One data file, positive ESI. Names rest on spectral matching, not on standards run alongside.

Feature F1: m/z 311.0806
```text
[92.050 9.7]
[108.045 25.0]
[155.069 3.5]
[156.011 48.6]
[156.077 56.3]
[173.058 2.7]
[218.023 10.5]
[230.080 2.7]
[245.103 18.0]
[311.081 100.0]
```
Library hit: Sulfadimethoxine; C12H14N4O4S; [M+H]+; COc1cc(NS(=O)(=O)c2ccc(N)cc2)nc(OC)n1. Class: Benzenoids / Benzene and substituted derivatives. Elutes at 238 s.
Peak assignments: 92.050: C6H6N+ (piece *c1ccc(N)cc1); 108.045: C6H6NO+; 156.011: C6H6NO2S+ (piece *S(=O)(=O)c1ccc(N)cc1); 156.077: C6H10N3O2+ (piece *Nc1cc(OC)nc(OC)n1); 218.023: C6H8N3O4S+ (piece *S(=O)(=O)Nc1cc(OC)nc(OC)n1); 245.103: C12H13N4O2+ (loss of H2O2S); 311.081: C12H15N4O4S+ precursor

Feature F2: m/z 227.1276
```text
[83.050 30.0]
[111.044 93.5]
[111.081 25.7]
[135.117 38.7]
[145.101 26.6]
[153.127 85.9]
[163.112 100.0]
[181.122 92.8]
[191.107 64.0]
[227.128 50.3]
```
Ion C12H19O4+, likely [M+H]+ of C12H18O4; structure open. Elutes at 234 s.
Peak assignments: 83.050: C5H7O+; 111.044: C6H7O2+; 111.081: C7H11O+; 135.117: C10H15+ (loss of C2H4O4); 145.101: C11H13+ (loss of CH6O4); 153.127: C10H17O+ (loss of C2H2O3); 163.112: C11H15O+ (loss of CH2O2 + H2O); 181.122: C11H17O2+ (loss of CH2O2); 191.107: C12H15O2+ (loss of 2 H2O); 227.128: C12H19O4+ precursor

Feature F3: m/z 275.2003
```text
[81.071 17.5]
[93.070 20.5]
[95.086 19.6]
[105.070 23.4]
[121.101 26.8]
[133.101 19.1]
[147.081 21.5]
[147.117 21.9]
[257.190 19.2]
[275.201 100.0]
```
Ion formula C18H27O2+; adduct and structure open. Elutes at 237 s.
Peak assignments: 81.071: C6H9+; 93.070: C7H9+; 95.086: C7H11+; 105.070: C8H9+; 147.081: C10H11O+; 147.117: C11H15+; 257.190: C18H25O+ (loss of H2O); 275.201: C18H27O2+ precursor

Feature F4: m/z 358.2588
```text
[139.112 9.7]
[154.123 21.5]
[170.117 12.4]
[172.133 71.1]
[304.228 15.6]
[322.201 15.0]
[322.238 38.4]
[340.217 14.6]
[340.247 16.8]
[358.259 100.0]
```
Ion C19H36NO5+, likely [M+H]+ of C19H35NO5; structure open. Elutes at 234 s.
Peak assignments: 139.112: C9H15O+; 154.123: C9H16NO+; 170.117: C9H16NO2+; 172.133: C9H18NO2+; 304.228: C19H30NO2+ (loss of 3 H2O); 322.238: C19H32NO3+ (loss of 2 H2O); 358.259: C19H36NO5+ precursor
Structure candidates for C19H35NO5 [M+H]+, most likely first: CC1(C)CC(O)CC(C)(C)N1OC(=O)CCCCCCCCC(=O)O: 7%; CC1(C)CC(OC(=O)CCCCCCCCC(=O)O)CC(C)(C)N1O: 5%; other: 88%

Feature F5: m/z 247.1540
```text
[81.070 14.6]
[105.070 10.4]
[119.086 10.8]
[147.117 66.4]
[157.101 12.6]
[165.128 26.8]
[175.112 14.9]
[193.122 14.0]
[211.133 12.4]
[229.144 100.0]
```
Ion C12H23O5+, likely [M+H]+ of C12H22O5; structure open. Elutes at 234 s.
Peak assignments: 81.070: C6H9+; 105.070: C8H9+; 119.086: C9H11+; 147.117: C11H15+; 157.101: C12H13+ (loss of H10O5); 165.128: C11H17O+ (loss of CH6O4); 175.112: C12H15O+ (loss of H8O4); 193.122: C12H17O2+ (loss of 3 H2O); 211.133: C12H19O3+ (loss of 2 H2O); 229.144: C12H21O4+ (loss of H2O)
Structure candidates for C12H22O5 [M+H]+, most likely first: 3-hydroxydodecanedioic acid, O=C(O)CCCCCCCCC(O)CC(=O)O: 43%; 6-hydroxydodecanedioic acid, O=C(O)CCCCCC(O)CCCCC(=O)O: 8%; 5-hydroxydodecanedioic acid, O=C(O)CCCCCCC(O)CCCC(=O)O: 5%; other: 44%

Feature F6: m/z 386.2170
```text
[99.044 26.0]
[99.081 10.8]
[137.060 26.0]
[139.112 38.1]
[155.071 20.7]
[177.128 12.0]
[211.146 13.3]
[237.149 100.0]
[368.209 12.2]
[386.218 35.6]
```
Ion formula C19H32NO7+; adduct and structure open. Elutes at 235 s.
Peak assignments: 99.044: C5H7O2+; 99.081: C6H11O+; 137.060: C8H9O2+; 139.112: C9H15O+; 155.071: C8H11O3+; 177.128: C12H17O+; 237.149: C14H21O3+; 368.209: C19H30NO6+ (loss of H2O); 386.218: C19H32NO7+ precursor

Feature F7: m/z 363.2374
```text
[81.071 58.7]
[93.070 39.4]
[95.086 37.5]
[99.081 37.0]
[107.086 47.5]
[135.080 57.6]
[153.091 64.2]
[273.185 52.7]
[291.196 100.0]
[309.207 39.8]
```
Ion C18H35O7+, likely [M+H]+ of C18H34O7; structure open. Elutes at 236 s.
Peak assignments: 81.071: C6H9+; 93.070: C7H9+; 95.086: C7H11+; 99.081: C6H11O+; 107.086: C8H11+; 135.080: C9H11O+; 153.091: C9H13O2+; 273.185: C18H25O2+ (loss of H10O5); 291.196: C18H27O3+ (loss of H8O4); 309.207: C18H29O4+ (loss of 3 H2O)

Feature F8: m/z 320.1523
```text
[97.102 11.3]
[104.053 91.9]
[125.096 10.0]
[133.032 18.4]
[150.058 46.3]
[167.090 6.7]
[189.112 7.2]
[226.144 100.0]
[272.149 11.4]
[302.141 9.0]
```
Ion C14H26NO5S+, likely [M+H]+ of C14H25NO5S; structure open. Class: Carboxylic acids and derivatives. Elutes at 238 s.
Peak assignments: 97.102: C7H13+; 104.053: C4H10NS+; 125.096: C8H13O+; 133.032: C5H9O2S+; 150.058: C5H12NO2S+; 167.090: C10H15S+; 226.144: C12H20NO3+ (loss of C2H6O2S); 272.149: C13H22NO5+ (loss of CH4S)
Structure candidates for C14H25NO5S [M+H]+, most likely first: CSCCC(NC(=O)CCCCCCCC(=O)O)C(=O)O (in silico): 22%; other: 78%

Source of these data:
Organism or sample type: Mus musculus
Mass spectrometer: Q Exactive
Study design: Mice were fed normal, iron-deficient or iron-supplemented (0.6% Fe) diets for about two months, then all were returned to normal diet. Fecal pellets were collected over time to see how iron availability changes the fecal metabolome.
This injection: treatment: iron-supplemented diet (0.6% Fe); extract: methanol-water (4:1); time: day 61; material: feces; health: healthy; method: C18 reverse phase, ESI positive, Q Exactive, microflow
Study: 09182020 Mouse diet study microflow
Tags: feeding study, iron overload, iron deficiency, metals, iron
